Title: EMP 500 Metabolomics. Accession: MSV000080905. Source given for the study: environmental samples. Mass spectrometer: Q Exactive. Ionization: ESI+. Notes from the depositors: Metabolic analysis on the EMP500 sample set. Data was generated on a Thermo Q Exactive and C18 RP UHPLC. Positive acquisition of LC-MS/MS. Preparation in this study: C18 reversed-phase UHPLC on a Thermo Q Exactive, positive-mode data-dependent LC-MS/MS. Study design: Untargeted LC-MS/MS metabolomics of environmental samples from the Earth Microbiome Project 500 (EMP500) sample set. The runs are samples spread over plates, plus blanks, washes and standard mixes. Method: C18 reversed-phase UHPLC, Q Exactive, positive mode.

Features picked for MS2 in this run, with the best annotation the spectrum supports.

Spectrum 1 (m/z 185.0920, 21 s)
70.065, 8% "C4H8N+";
72.081, 2%;
82.065, 12% "C5H8N+";
84.044, 3%;
84.081, 3%;
86.096, 4%;
104.107, 7%;
110.060, 4%;
110.071, 3%;
110.084, 3%;
111.092, 4%;
120.044, 12% "C7H6NO+";
121.048, 2%;
122.060, 2%;
125.071, 2%;
126.055, 2%;
128.071, 100% "C6H10NO2+";
129.074, 3%;
138.055, 17% "C7H8NO2+";
139.059, 3%;
139.086, 9% "C7H11N2O+";
140.071, 8% "C7H10NO2+";
145.034, 6%;
156.077, 5%;
163.045, 6%;
167.081, 2%;
185.092, 23% "C8H13N2O3+ (precursor)"
Call: C8H13N2O3+; most likely C8H12N2O3 as [M+H]+. No structure assigned. Confidence 0.70.

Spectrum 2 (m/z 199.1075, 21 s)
70.065, 2% "C4H8N+";
82.065, 2% "C5H8N+";
84.044, 1%;
84.081, 1%;
86.096, 1%;
95.060, 1%;
109.076, 2% "C6H9N2+";
110.084, 25%;
112.076, 1%;
128.071, 18% "C6H10NO2+";
131.019, 1%;
139.086, 34% "C7H11N2O+";
140.090, 1%;
152.071, 2% "C8H10NO2+";
153.102, 1%;
154.086, 1%;
156.077, 1%;
167.082, 1% "C8H11N2O2+";
177.024, 1%;
195.017, 1%;
199.108, 100% "C9H15N2O3+ (precursor)"
Call: Composition C9H15N2O3+; not identified further. Confidence 1.00.

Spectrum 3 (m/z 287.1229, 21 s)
70.065, 14% "C4H8N+";
72.081, 4%;
80.050, 4% "C5H6N+";
82.065, 9% "C5H8N+";
84.081, 5% "C5H10N+";
86.096, 7% "C5H12N+";
114.055, 12% "C5H8NO2+";
116.071, 13% "C5H10NO2+";
126.055, 5% "C6H8NO2+";
128.071, 44% "C6H10NO2+";
134.096, 4% "C9H12N+";
144.065, 5% "C6H10NO3+";
152.057, 7%;
175.119, 4%;
178.086, 15% "C10H12NO2+";
180.102, 10% "C10H14NO2+";
195.113, 54% "C10H15N2O2+";
196.097, 6% "C10H14NO3+";
197.128, 5% "C10H17N2O2+";
223.108, 17% "C11H15N2O3+";
224.092, 46% "C11H14NO4+";
225.123, 4% "C11H17N2O3+";
241.118, 100% "C11H17N2O4+";
242.066, 7% "C10H12NO6+";
242.121, 4%;
251.102, 6% "C12H15N2O4+";
269.113, 53% "C12H17N2O5+";
287.123, 62% "C12H19N2O6+ (precursor)"
Call: Ion formula probably C12H19N2O6+. Confidence 0.81.

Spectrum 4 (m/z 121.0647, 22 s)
55.018, 5% "C3H3O+";
56.022, 1%;
56.050, 9%;
56.965, 1%;
57.034, 1%;
65.006, 1%;
70.065, 2%;
72.081, 3%;
74.060, 16%;
75.064, 1%;
77.039, 1%;
84.044, 1%;
91.054, 23% "C7H7+";
92.058, 1%;
93.070, 37% "C7H9+";
94.073, 2%;
95.049, 15% "C6H7O+";
102.055, 4%;
103.054, 31% "C8H7+";
104.057, 2%;
104.070, 1%;
105.037, 2%;
105.045, 3%;
105.070, 1%;
112.039, 2%;
121.065, 100% "C8H9O+ (precursor)"
Call: Composition C8H9O+; not identified further. Confidence 1.00.

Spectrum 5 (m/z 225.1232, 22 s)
60.081, 6% "C3H10N+";
70.065, 6% "C4H8N+";
80.050, 11% "C5H6N+";
82.065, 3%;
84.081, 8% "C5H10N+";
88.039, 79% "C3H6NO2+";
88.112, 7% "C5H14N+";
96.081, 8% "C6H10N+";
100.075, 3%;
112.076, 3%;
120.081, 3%;
123.044, 3%;
127.050, 4%;
128.071, 3%;
136.076, 3%;
138.056, 3%;
138.091, 100% "C8H12NO+";
139.095, 4%;
144.065, 3%;
162.091, 4%;
165.055, 4% "C9H9O3+";
179.118, 36% "C10H15N2O+";
181.133, 10% "C10H17N2O+";
197.128, 6% "C10H17N2O2+";
207.113, 9% "C11H15N2O2+";
208.097, 7% "C11H14NO3+";
209.128, 2%;
225.123, 99% "C11H17N2O3+ (precursor)"
Call: C11H17N2O3+; most likely C11H16N2O3 as [M+H]+. No structure assigned. Confidence 0.82.
